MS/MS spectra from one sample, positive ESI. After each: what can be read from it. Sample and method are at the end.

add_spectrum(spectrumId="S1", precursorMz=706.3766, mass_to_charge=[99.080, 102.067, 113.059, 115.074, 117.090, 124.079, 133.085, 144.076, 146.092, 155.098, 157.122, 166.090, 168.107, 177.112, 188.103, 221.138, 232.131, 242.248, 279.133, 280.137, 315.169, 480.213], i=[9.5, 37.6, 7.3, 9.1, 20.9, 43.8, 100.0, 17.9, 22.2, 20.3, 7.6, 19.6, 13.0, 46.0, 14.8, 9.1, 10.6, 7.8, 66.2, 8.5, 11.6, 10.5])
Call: No annotation. RT 8.7 min.

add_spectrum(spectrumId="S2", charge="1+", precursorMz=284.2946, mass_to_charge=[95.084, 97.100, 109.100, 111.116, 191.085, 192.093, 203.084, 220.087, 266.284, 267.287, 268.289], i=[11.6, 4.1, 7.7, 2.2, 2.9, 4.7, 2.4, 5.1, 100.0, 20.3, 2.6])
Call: Ion C18H38NO+, likely [M+H]+ of C18H37NO; structure open. RT 9.6 min.
Chance of each structure for C18H37NO [M+H]+: 0.32 N-octadecylidenehydroxylamine, CCCCCCCCCCCCCCCCCC=NO; 0.13 N-octadecan-2-ylidenehydroxylamine, CCCCCCCCCCCCCCCCC(C)=NO; 0.55 not listed
Peak assignments: 95.084 = C7H11+; 97.100 = C7H13+; 109.100 = C8H13+; 266.284 = C18H36N+ (loss of H2O)

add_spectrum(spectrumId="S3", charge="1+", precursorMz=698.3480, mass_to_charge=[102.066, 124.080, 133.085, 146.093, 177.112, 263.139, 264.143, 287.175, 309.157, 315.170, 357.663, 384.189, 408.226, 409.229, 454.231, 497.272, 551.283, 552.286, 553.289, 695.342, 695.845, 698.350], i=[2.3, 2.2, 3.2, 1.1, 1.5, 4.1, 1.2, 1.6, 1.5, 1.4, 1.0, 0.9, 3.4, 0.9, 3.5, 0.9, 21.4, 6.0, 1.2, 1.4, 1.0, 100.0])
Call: Ion C37H49N5NaO7+, likely [M+Na]+ of C37H49N5O7; structure open. Likely class: Peptidomimetics. Another ion of the same compound would help confirm this. RT 9.1 min.
Peak assignments: 102.066 = C3H8N3O+

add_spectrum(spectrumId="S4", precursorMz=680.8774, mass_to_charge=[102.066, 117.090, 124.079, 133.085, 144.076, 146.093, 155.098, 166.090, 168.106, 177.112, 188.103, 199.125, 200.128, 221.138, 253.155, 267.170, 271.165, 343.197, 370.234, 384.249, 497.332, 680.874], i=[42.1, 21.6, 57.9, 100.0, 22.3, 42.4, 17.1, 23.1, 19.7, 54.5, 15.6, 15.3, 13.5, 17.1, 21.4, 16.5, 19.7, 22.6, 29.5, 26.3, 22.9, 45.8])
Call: No confident match or formula. RT 8.9 min.

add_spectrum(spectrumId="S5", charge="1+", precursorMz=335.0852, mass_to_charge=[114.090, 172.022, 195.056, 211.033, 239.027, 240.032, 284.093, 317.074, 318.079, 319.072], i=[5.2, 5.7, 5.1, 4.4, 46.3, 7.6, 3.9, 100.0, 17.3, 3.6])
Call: Ion C19H15N2O2S+, likely [M+H]+ of C19H14N2O2S; structure open. RT 8.6 min.
Peak assignments: 172.022 = C10H6NS+; 211.033 = C12H7N2S+; 239.027 = C13H7N2OS+ (loss of C6H8O); 317.074 = C19H13N2OS+ (loss of H2O)

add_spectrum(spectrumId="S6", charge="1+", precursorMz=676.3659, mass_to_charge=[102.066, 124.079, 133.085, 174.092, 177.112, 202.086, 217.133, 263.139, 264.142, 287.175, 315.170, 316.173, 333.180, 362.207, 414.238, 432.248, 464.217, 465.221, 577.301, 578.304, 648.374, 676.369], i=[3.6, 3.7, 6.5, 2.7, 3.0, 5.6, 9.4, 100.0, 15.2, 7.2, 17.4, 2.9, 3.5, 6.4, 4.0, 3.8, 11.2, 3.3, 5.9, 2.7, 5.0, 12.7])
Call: Ion C37H50N5O7+, likely [M+H]+ of C37H49N5O7; structure open. Likely class: Peptidomimetics. RT 9.0 min.
Peak assignments: 202.086 = C12H12NO2+; 217.133 = C13H17N2O+; 464.217 = C26H30N3O5+; 577.301 = C32H41N4O6+ (loss of C5H9NO); 648.374 = C36H50N5O6+ (loss of CO); 676.369 = precursor

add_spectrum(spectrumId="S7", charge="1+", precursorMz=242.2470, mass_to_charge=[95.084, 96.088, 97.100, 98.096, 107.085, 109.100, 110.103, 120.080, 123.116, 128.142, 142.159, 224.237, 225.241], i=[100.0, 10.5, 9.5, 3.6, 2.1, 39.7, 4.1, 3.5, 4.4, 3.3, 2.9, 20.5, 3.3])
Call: Ion C15H32NO+, likely [M+H]+ of C15H31NO; structure open. RT 8.7 min.
Peak assignments: 95.084 = C7H11+; 97.100 = C7H13+; 109.100 = C8H13+; 123.116 = C9H15+; 224.237 = C15H30N+ (loss of H2O)

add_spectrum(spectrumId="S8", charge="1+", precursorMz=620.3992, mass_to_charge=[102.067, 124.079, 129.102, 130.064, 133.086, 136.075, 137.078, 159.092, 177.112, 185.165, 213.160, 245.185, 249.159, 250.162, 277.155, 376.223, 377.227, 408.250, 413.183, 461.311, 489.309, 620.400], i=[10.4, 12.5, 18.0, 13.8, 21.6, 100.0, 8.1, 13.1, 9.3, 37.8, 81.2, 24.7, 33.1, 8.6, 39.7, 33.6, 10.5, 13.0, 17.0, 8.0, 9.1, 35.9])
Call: Ion C32H54N5O7+, likely [M+H]+ of C32H53N5O7; structure open. RT 7.0 min.
Peak assignments: 102.067 = C3H8N3O+; 129.102 = C6H13N2O+; 130.064 = C9H8N+; 136.075 = C8H10NO+; 159.092 = C10H11N2+; 185.165 = C10H21N2O+; 213.160 = C11H21N2O2+; 245.185 = C12H25N2O3+; 249.159 = C14H21N2O2+; 376.223 = C20H30N3O4+; 408.250 = C21H34N3O5+; 620.400 = precursor

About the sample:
Source: Photorhabdus or Xenorhabdus
MS platform: impact
Preparation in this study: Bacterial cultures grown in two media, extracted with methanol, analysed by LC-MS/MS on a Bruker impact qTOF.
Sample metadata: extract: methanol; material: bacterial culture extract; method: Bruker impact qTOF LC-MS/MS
Title: PhotoXeno Thai screen
MassIVE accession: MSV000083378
